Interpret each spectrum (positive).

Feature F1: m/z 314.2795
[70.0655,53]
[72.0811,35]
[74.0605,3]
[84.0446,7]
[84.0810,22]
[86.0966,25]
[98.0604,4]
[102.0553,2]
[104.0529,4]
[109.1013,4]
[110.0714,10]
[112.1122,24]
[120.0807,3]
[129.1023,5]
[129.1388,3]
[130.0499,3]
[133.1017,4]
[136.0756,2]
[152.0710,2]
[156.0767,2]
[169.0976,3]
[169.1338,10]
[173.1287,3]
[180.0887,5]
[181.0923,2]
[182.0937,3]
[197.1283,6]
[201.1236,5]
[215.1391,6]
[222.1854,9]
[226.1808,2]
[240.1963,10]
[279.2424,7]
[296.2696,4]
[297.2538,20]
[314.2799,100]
C17H36N3O2+; most likely C17H35N3O2 as [M+H]+. No structure assigned. tR 453 s.
Peaks: 70.0655 C4H8N+ | 72.0811 C4H10N+ | 74.0605 C3H8NO+ | 84.0446 C4H6NO+ | 84.0810 C5H10N+ | 86.0966 C5H12N+ | 98.0604 C5H8NO+ | 102.0553 C4H8NO2+ | 109.1013 C8H13+ | 110.0714 C5H8N3+ | 112.1122 C7H14N+ | 120.0807 C8H10N+ | 129.1023 C6H13N2O+ | 129.1388 C7H17N2+ | 133.1017 C10H13+ | 136.0756 C8H10NO+ | 152.0710 C8H10NO2+ | 169.0976 C8H13N2O2+ | 169.1338 C9H17N2O+ | 173.1287 C8H17N2O2+ | 222.1854 C14H24NO+ (loss of C3H12N2O) | 226.1808 C13H24NO2+ (loss of C4H12N2) | 240.1963 C14H26NO2+ (loss of C3H10N2) | 279.2424 C17H31N2O+ (loss of H2O + NH3) | 296.2696 C17H34N3O+ (loss of H2O) | 297.2538 C17H33N2O2+ (loss of NH3) | 314.2799 C17H36N3O2+ (precursor)

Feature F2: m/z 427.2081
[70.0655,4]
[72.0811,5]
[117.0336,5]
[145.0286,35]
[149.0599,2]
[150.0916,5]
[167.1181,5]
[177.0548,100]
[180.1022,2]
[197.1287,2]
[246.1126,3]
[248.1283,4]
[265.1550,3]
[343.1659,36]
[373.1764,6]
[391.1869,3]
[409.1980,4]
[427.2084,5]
C20H31N2O8+; most likely C20H30N2O8 as [M+H]+. No structure assigned. Class: Cinnamic acids and derivatives. tR 458 s.
Peaks: 70.0655 C4H8N+ | 72.0811 C4H10N+ | 117.0336 C8H5O+ | 145.0286 C9H5O2+ | 150.0916 C9H12NO+ | 167.1181 C9H15N2O+ | 177.0548 C10H9O3+ | 248.1283 C14H18NO3+ | 343.1659 C19H23N2O4+ (loss of CH8O4) | 373.1764 C20H25N2O5+ (loss of 3 H2O) | 409.1980 C20H29N2O7+ (loss of H2O) | 427.2084 C20H31N2O8+ (precursor)
Structure candidates for C20H30N2O8 [M+H]+, most likely first: 0.21 COc1cc(C=CC(=O)NCCCCNCC(=O)C(O)C(O)C(O)CO)ccc1O (in silico) | 0.79 none of these

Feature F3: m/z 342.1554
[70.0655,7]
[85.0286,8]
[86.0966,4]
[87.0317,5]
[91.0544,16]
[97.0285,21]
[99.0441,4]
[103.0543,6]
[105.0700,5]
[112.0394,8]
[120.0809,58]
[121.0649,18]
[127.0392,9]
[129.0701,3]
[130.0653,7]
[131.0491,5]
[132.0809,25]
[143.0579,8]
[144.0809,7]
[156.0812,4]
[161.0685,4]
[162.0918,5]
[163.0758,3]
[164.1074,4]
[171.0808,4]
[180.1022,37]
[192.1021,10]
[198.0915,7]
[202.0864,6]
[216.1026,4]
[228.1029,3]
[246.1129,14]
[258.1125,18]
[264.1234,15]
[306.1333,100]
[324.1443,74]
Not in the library, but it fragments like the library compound (O=CC(NC(Cc1ccccc1)C(=O)O)C(O)C(O)C(O)CO) offset by +14.0157 = +CH2. Ion C16H24NO7+, neutral C16H23NO7. Treat the relationship as a lead only. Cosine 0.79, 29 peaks. tR 457 s.
Peaks: 85.0286 C4H5O2+ | 91.0544 C7H7+ | 97.0285 C5H5O2+ | 99.0441 C5H7O2+ | 103.0543 C8H7+ | 105.0700 C8H9+ | 120.0809 C8H10N+ | 121.0649 C8H9O+ | 127.0392 C6H7O3+ | 130.0653 C9H8N+ | 131.0491 C9H7O+ | 132.0809 C9H10N+ | 144.0809 C10H10N+ | 156.0812 C11H10N+ | 162.0918 C10H12NO+ | 163.0758 C10H11O2+ | 180.1022 C10H14NO2+ | 192.1021 C11H14NO2+ | 198.0915 C13H12NO+ | 216.1026 C13H14NO2+ | 228.1029 C14H14NO2+ | 246.1129 C14H16NO3+ (loss of C2H8O4) | 258.1125 C15H16NO3+ (loss of CH8O4) | 264.1234 C14H18NO4+ (loss of C2H6O3) | 306.1333 C16H20NO5+ (loss of 2 H2O) | 324.1443 C16H22NO6+ (loss of H2O)

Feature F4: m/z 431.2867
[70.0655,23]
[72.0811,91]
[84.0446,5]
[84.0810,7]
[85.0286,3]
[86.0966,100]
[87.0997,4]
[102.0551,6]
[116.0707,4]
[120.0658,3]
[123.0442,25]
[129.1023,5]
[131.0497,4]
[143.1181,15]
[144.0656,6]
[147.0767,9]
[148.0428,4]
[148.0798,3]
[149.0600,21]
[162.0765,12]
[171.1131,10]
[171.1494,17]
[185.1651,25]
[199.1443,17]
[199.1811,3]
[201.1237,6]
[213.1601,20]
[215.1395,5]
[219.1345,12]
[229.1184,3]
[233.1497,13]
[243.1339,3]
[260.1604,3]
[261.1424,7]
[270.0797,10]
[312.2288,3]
C20H39N4O6+; most likely C20H38N4O6 as [M+H]+. No structure assigned. tR 462 s.
Peaks: 70.0655 C4H8N+ | 72.0811 C4H10N+ | 84.0446 C4H6NO+ | 84.0810 C5H10N+ | 86.0966 C5H12N+ | 102.0551 C4H8NO2+ | 123.0442 C7H7O2+ | 129.1023 C6H13N2O+ | 143.1181 C7H15N2O+ | 144.0656 C6H10NO3+ | 147.0767 C5H11N2O3+ | 149.0600 C9H9O2+ | 162.0765 C6H12NO4+ | 171.1131 C8H15N2O2+ | 171.1494 C9H19N2O+ | 185.1651 C10H21N2O+ | 199.1443 C10H19N2O2+ | 201.1237 C9H17N2O3+ | 213.1601 C11H21N2O2+ | 215.1395 C10H19N2O3+ | 219.1345 C9H19N2O4+ | 233.1497 C10H21N2O4+

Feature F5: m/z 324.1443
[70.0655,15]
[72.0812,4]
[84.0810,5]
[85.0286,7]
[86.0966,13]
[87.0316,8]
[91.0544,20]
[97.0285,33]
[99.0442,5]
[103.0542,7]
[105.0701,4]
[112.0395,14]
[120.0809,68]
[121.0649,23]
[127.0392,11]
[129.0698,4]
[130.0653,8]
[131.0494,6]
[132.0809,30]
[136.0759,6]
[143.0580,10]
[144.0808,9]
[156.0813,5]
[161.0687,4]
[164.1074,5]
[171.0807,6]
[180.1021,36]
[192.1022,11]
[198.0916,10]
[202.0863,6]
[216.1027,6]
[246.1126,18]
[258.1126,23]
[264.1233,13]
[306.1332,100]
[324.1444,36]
The ion is C16H22NO6+. tR 458 s.
Peaks: 70.0655 C4H8N+ | 84.0810 C5H10N+ | 85.0286 C4H5O2+ | 86.0966 C5H12N+ | 91.0544 C7H7+ | 97.0285 C5H5O2+ | 99.0442 C5H7O2+ | 103.0542 C8H7+ | 105.0701 C8H9+ | 112.0395 C5H6NO2+ | 120.0809 C8H10N+ | 121.0649 C8H9O+ | 127.0392 C6H7O3+ | 129.0698 C10H9+ | 130.0653 C9H8N+ | 131.0494 C9H7O+ | 132.0809 C9H10N+ | 136.0759 C8H10NO+ | 144.0808 C10H10N+ | 156.0813 C11H10N+ | 164.1074 C10H14NO+ | 171.0807 C12H11O+ | 180.1021 C10H14NO2+ | 192.1022 C11H14NO2+ | 198.0916 C13H12NO+ | 202.0863 C12H12NO2+ | 216.1027 C13H14NO2+ | 246.1126 C14H16NO3+ (loss of C2H6O3) | 258.1126 C15H16NO3+ (loss of CH6O3) | 264.1233 C14H18NO4+ (loss of C2H4O2) | 306.1332 C16H20NO5+ (loss of H2O) | 324.1444 C16H22NO6+ (precursor)

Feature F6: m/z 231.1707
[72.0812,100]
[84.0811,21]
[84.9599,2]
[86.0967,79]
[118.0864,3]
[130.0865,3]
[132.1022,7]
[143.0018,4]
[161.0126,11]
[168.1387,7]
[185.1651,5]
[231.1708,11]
The ion is C11H23N2O3+. Class: Carboxylic acids and derivatives. tR 331 s.
Peaks: 72.0812 C4H10N+ | 84.0811 C5H10N+ | 86.0967 C5H12N+ | 132.1022 C6H14NO2+ (loss of C5H9NO) | 168.1387 C10H18NO+ (loss of CH5NO2) | 185.1651 C10H21N2O+ (loss of CH2O2) | 231.1708 C11H23N2O3+ (precursor)

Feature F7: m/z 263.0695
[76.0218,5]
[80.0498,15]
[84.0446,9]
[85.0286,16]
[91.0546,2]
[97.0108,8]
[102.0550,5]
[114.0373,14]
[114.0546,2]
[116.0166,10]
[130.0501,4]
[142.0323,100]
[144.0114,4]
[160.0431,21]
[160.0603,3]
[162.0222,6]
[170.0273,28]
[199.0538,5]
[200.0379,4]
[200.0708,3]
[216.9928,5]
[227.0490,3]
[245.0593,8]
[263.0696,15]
The ion is C9H15N2O5S+. Class: Carboxylic acids and derivatives. tR 309 s.
Peaks: 76.0218 C2H6NS+ | 80.0498 C5H6N+ | 84.0446 C4H6NO+ | 85.0286 C4H5O2+ | 97.0108 C5H5S+ | 102.0550 C4H8NO2+ | 114.0373 C5H8NS+ | 116.0166 C4H6NOS+ | 142.0323 C6H8NOS+ | 160.0431 C6H10NO2S+ | 162.0222 C5H8NO3S+ | 170.0273 C7H8NO2S+ (loss of C2H7NO3) | 199.0538 C8H11N2O2S+ (loss of CH2O2 + H2O) | 245.0593 C9H13N2O4S+ (loss of H2O) | 263.0696 C9H15N2O5S+ (precursor)
Structure candidates for C9H16N2O6S [M+H-H2O]+, most likely first: 0.16 O=C(O)CCC(O)NC(CS)C(=O)NCC(=O)O (in silico) | 0.84 none of these

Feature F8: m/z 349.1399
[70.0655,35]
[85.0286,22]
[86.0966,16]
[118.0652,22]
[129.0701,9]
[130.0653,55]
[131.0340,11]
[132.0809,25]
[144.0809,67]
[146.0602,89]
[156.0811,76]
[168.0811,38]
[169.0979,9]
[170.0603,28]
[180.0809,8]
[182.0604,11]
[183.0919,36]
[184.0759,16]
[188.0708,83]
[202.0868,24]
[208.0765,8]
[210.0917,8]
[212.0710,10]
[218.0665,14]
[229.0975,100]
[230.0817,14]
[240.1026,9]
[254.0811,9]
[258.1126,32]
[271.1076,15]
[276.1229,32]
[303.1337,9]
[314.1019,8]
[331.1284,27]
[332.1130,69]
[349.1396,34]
The ion is C17H21N2O6+. tR 455 s.
Peaks: 70.0655 C4H8N+ | 85.0286 C4H5O2+ | 86.0966 C5H12N+ | 118.0652 C8H8N+ | 129.0701 C10H9+ | 130.0653 C9H8N+ | 131.0340 C5H7O4+ | 132.0809 C9H10N+ | 144.0809 C10H10N+ | 146.0602 C9H8NO+ | 156.0811 C11H10N+ | 168.0811 C12H10N+ | 169.0979 C8H13N2O2+ | 170.0603 C11H8NO+ | 180.0809 C13H10N+ | 182.0604 C12H8NO+ | 183.0919 C12H11N2+ | 184.0759 C12H10NO+ | 188.0708 C11H10NO2+ | 202.0868 C12H12NO2+ | 208.0765 C14H10NO+ | 210.0917 C14H12NO+ | 212.0710 C13H10NO2+ | 218.0665 C8H12NO6+ | 229.0975 C13H13N2O2+ | 230.0817 C13H12NO3+ | 240.1026 C15H14NO2+ | 254.0811 C15H12NO3+ (loss of C2H9NO3) | 258.1126 C15H16NO3+ (loss of C2H5NO3) | 271.1076 C15H15N2O3+ (loss of C2H6O3) | 276.1229 C15H18NO4+ (loss of C2H3NO2) | 303.1337 C16H19N2O4+ (loss of CH2O2) | 314.1019 C17H16NO5+ (loss of H2O + NH3) | 331.1284 C17H19N2O5+ (loss of H2O) | 332.1130 C17H18NO6+ (loss of NH3) | 349.1396 C17H21N2O6+ (precursor)

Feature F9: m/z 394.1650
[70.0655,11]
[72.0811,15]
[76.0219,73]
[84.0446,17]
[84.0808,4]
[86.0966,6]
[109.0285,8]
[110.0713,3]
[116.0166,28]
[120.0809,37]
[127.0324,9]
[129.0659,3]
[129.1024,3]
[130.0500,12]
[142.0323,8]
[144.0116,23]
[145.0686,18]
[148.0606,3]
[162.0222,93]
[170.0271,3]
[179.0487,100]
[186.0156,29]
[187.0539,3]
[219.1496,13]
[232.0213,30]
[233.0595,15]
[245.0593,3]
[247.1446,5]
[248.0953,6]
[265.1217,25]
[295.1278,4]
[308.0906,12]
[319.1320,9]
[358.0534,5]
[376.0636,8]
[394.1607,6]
C15H28N3O7S+; most likely C15H27N3O7S as [M+H]+. No structure assigned. Class: Carboxylic acids and derivatives. tR 457 s.
Peaks: 70.0655 C4H8N+ | 72.0811 C4H10N+ | 76.0219 C2H6NS+ | 84.0446 C4H6NO+ | 86.0966 C5H12N+ | 109.0285 C6H5O2+ | 116.0166 C4H6NOS+ | 120.0809 C8H10N+ | 127.0324 C5H7N2S+ | 130.0500 C5H8NO3+ | 142.0323 C6H8NOS+ | 144.0116 C5H6NO2S+ | 145.0686 C7H13OS+ | 162.0222 C5H8NO3S+ | 186.0156 C5H4N3O5+ | 219.1496 C13H19N2O+ | 232.0213 C6H6N3O7+ | 233.0595 C8H13N2O4S+ | 247.1446 C14H19N2O2+ | 248.0953 C10H18NO4S+ | 265.1217 C10H21N2O4S+ | 308.0906 C10H18N3O6S+ (loss of C5H10O) | 319.1320 C13H23N2O5S+ (loss of C2H5NO2) | 394.1607 C15H28N3O7S+ (precursor)
Structure candidates for C15H27N3O7S [M+H]+, most likely first: 0.14 CC(C)(CCO)SCC(NC(=O)CCC(N)C(=O)O)C(=O)NCC(=O)O | 0.86 none of these

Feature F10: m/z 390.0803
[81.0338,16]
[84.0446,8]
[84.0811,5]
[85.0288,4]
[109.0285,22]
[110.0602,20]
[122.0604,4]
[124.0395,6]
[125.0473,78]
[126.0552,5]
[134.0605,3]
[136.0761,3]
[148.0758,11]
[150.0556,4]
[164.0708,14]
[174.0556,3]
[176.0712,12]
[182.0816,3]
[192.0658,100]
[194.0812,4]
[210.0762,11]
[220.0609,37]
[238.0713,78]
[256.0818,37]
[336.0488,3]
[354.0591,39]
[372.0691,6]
C11H21NO12P+; most likely C11H20NO12P as [M+H]+. No structure assigned. tR 348 s.
Peaks: 81.0338 C5H5O+ | 84.0446 C4H6NO+ | 84.0811 C5H10N+ | 109.0285 C6H5O2+ | 110.0602 C6H8NO+ | 124.0395 C6H6NO2+ | 125.0473 C6H7NO2+• | 126.0552 C6H8NO2+ | 148.0758 C9H10NO+ | 164.0708 C9H10NO2+ | 176.0712 C10H10NO2+ | 192.0658 C10H10NO3+ | 210.0762 C10H12NO4+ | 354.0591 C11H17NO10P+ (loss of 2 H2O) | 372.0691 C11H19NO11P+ (loss of H2O)
Structure candidates for C11H20NO12P [M+H]+, most likely first: 0.12 O=C(O)CCC(NCC(=O)C(O)C(O)C(O)COP(=O)(O)O)C(=O)O (in silico) | 0.88 none of these

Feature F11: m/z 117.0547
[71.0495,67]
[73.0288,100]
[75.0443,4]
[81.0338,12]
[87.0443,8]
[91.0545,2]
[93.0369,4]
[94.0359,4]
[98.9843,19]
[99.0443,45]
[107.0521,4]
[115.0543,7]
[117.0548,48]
C5H9O3+; most likely C5H8O3 as [M+H]+. No structure assigned. tR 349 s.
Peaks: 71.0495 C4H7O+ (loss of CH2O2) | 73.0288 C3H5O2+ (loss of C2H4O) | 81.0338 C5H5O+ (loss of 2 H2O) | 87.0443 C4H7O2+ (loss of CH2O) | 99.0443 C5H7O2+ (loss of H2O) | 117.0548 C5H9O3+ (precursor)

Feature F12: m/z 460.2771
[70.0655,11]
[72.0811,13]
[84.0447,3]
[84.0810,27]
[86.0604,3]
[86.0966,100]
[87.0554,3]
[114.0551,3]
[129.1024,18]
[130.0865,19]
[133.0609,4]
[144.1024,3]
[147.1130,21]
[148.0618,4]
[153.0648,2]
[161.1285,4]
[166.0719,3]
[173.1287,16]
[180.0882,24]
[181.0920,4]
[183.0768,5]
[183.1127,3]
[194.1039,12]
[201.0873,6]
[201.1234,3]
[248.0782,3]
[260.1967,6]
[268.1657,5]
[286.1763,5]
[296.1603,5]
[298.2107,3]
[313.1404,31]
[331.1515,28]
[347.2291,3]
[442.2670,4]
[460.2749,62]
C20H38N5O7+; most likely C20H37N5O7 as [M+H]+. No structure assigned. tR 447 s.
Peaks: 70.0655 C4H8N+ | 72.0811 C4H10N+ | 84.0810 C5H10N+ | 86.0966 C5H12N+ | 129.1024 C6H13N2O+ | 130.0865 C6H12NO2+ | 133.0609 C4H9N2O3+ | 147.1130 C6H15N2O2+ | 173.1287 C8H17N2O2+ | 180.0882 C7H10N5O+ | 183.0768 C8H11N2O3+ | 194.1039 C8H12N5O+ | 201.0873 C8H13N2O4+ | 260.1967 C12H26N3O3+ | 268.1657 C13H22N3O3+ | 286.1763 C13H24N3O4+ | 296.1603 C14H22N3O4+ | 313.1404 C14H21N2O6+ | 331.1515 C14H23N2O7+ | 460.2749 C20H38N5O7+ (precursor)

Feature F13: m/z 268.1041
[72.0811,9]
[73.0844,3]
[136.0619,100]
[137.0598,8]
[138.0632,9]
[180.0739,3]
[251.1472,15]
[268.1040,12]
Best structure, with high confidence: Adenosine, Nc1ncnc2c1ncn2C1OC(CO)C(O)C1O (C10H13N5O4, [M+H]+). tR 432 s.
Peaks: 72.0811 C4H10N+ | 136.0619 C5H6N5+ protonated adenine | 268.1040 C10H14N5O4+ (precursor)
Structure candidates for C10H13N5O4 [M+H]+, most likely first: 0.96 Adenosine, Nc1ncnc2c1ncn2C1OC(CO)C(O)C1O | 0.04 none of these

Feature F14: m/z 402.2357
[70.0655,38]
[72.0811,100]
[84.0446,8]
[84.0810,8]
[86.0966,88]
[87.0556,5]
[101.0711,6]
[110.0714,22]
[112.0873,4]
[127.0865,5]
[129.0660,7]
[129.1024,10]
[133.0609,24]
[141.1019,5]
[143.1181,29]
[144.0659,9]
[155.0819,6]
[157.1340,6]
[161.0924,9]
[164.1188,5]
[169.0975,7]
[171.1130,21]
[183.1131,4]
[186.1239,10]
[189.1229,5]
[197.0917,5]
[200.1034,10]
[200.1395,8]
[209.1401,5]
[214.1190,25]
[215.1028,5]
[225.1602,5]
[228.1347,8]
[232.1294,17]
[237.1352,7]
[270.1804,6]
C17H32N5O6+; most likely C17H31N5O6 as [M+H]+. No structure assigned. tR 454 s.
Peaks: 70.0655 C4H8N+ | 72.0811 C4H10N+ | 84.0446 C4H6NO+ | 84.0810 C5H10N+ | 86.0966 C5H12N+ | 87.0556 C3H7N2O+ | 101.0711 C4H9N2O+ | 110.0714 C5H8N3+ | 112.0873 C5H10N3+ | 127.0865 C6H11N2O+ | 129.0660 C5H9N2O2+ | 129.1024 C6H13N2O+ | 133.0609 C4H9N2O3+ | 141.1019 C7H13N2O+ | 143.1181 C7H15N2O+ | 144.0659 C6H10NO3+ | 155.0819 C7H11N2O2+ | 157.1340 C8H17N2O+ | 161.0924 C6H13N2O3+ | 164.1188 C9H14N3+ | 169.0975 C8H13N2O2+ | 171.1130 C8H15N2O2+ | 183.1131 C9H15N2O2+ | 186.1239 C8H16N3O2+ | 189.1229 C8H17N2O3+ | 197.0917 C9H13N2O3+ | 200.1034 C8H14N3O3+ | 200.1395 C9H18N3O2+ | 209.1401 C10H17N4O+ | 214.1190 C9H16N3O3+ | 215.1028 C9H15N2O4+ | 225.1602 C12H21N2O2+ | 228.1347 C10H18N3O3+ | 232.1294 C9H18N3O4+ | 237.1352 C11H17N4O2+ | 270.1804 C13H24N3O3+

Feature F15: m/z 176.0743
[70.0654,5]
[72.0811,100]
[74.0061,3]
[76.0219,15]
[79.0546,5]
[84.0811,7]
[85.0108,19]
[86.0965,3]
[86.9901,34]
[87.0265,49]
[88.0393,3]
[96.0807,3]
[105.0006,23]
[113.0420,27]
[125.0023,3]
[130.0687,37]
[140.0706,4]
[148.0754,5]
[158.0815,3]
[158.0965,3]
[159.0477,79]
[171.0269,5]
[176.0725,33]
C7H14NO2S+; most likely C7H13NO2S as [M+H]+. No structure assigned. Class: Carboxylic acids and derivatives. tR 443 s.
Peaks: 70.0654 C4H8N+ | 72.0811 C4H10N+ | 76.0219 C2H6NS+ | 79.0546 C6H7+ (loss of CH7NO2S) | 84.0811 C5H10N+ (loss of C2H4O2S) | 85.0108 C4H5S+ (loss of C3H9NO2) | 86.9901 C3H3OS+ (loss of C4H11NO) | 87.0265 C4H7S+ (loss of C3H7NO2) | 105.0006 C3H5O2S+ (loss of C4H9N) | 113.0420 C6H9S+ (loss of CH5NO2) | 130.0687 C6H12NS+ (loss of CH2O2) | 159.0477 C7H11O2S+ (loss of NH3) | 176.0725 C7H14NO2S+ (precursor)
Structure candidates for C7H13NO2S [M+H]+, most likely first: 0.42 2-propyl-1,3-thiazolidine-4-carboxylic acid, CCCC1NC(C(=O)O)CS1 | 0.15 2-propan-2-yl-1,3-thiazolidine-4-carboxylic acid, CC(C)C1NC(C(=O)O)CS1 | 0.43 none of these

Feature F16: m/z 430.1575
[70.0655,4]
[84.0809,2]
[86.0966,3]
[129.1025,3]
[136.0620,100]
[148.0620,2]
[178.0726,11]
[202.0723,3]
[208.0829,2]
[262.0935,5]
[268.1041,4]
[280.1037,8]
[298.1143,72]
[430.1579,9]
C16H24N5O9+; most likely C16H23N5O9 as [M+H]+. No structure assigned. tR 439 s.
Peaks: 70.0655 C4H8N+ | 136.0620 C5H6N5+ | 178.0726 C7H8N5O+ | 430.1579 C16H24N5O9+ (precursor)
Structure candidates for C16H23N5O9 [M+H]+, most likely first: 0.10 OCC1OC(Nc2ncnc3c2ncn3C2OC(CO)C(O)C2O)C(O)C(O)C1O (in silico) | 0.07 N=C1N=CN=C2N(C3OC(CO)C(O)C3O)C=NC12C1OC(CO)C(O)C(O)C1O | 0.03 O=C(CNc1ncnc2c1ncn2C1OC(CO)C(O)C1O)C(O)C(O)C(O)CO (in silico) | 0.80 none of these

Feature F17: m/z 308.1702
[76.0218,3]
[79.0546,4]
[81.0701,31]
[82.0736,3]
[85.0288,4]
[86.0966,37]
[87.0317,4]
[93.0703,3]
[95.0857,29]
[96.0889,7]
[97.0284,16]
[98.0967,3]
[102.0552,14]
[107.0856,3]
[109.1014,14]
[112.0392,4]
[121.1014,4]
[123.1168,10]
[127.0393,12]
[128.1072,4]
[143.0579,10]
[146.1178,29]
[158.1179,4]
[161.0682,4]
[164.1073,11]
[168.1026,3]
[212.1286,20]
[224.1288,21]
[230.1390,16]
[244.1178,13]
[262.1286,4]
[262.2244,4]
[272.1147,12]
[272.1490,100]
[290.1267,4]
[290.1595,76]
C13H26NO7+; most likely C13H25NO7 as [M+H]+. No structure assigned. Class: Carboxylic acids and derivatives. tR 380 s.
Peaks: 81.0701 C6H9+ | 85.0288 C4H5O2+ | 86.0966 C5H12N+ | 95.0857 C7H11+ | 97.0284 C5H5O2+ | 102.0552 C4H8NO2+ | 109.1014 C8H13+ | 112.0392 C5H6NO2+ | 123.1168 C9H15+ | 127.0393 C6H7O3+ | 128.1072 C7H14NO+ | 146.1178 C7H16NO2+ | 158.1179 C8H16NO2+ | 164.1073 C10H14NO+ | 212.1286 C11H18NO3+ (loss of C2H8O4) | 224.1288 C12H18NO3+ (loss of CH8O4) | 230.1390 C11H20NO4+ (loss of C2H6O3) | 244.1178 C11H18NO5+ (loss of C2H8O2) | 272.1490 C13H22NO5+ (loss of 2 H2O) | 290.1595 C13H24NO6+ (loss of H2O)

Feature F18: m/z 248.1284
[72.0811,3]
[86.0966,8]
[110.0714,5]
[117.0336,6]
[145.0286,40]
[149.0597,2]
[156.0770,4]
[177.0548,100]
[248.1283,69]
The ion is C14H18NO3+. Class: Cinnamic acids and derivatives. tR 459 s.
Peaks: 86.0966 C5H12N+ | 117.0336 C8H5O+ | 145.0286 C9H5O2+ | 177.0548 C10H9O3+ (loss of C4H9N) | 248.1283 C14H18NO3+ (precursor)

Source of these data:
Organism listed for the study: Solanum lycopersicum
MS platform: Q Exactive
Preparation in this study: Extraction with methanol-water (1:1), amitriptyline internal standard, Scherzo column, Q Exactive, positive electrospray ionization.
This injection: method: Scherzo column, positive ESI, Q Exactive; extract: methanol-water (1:1)
Project: Tomato Endophyte Positive Mode
Repository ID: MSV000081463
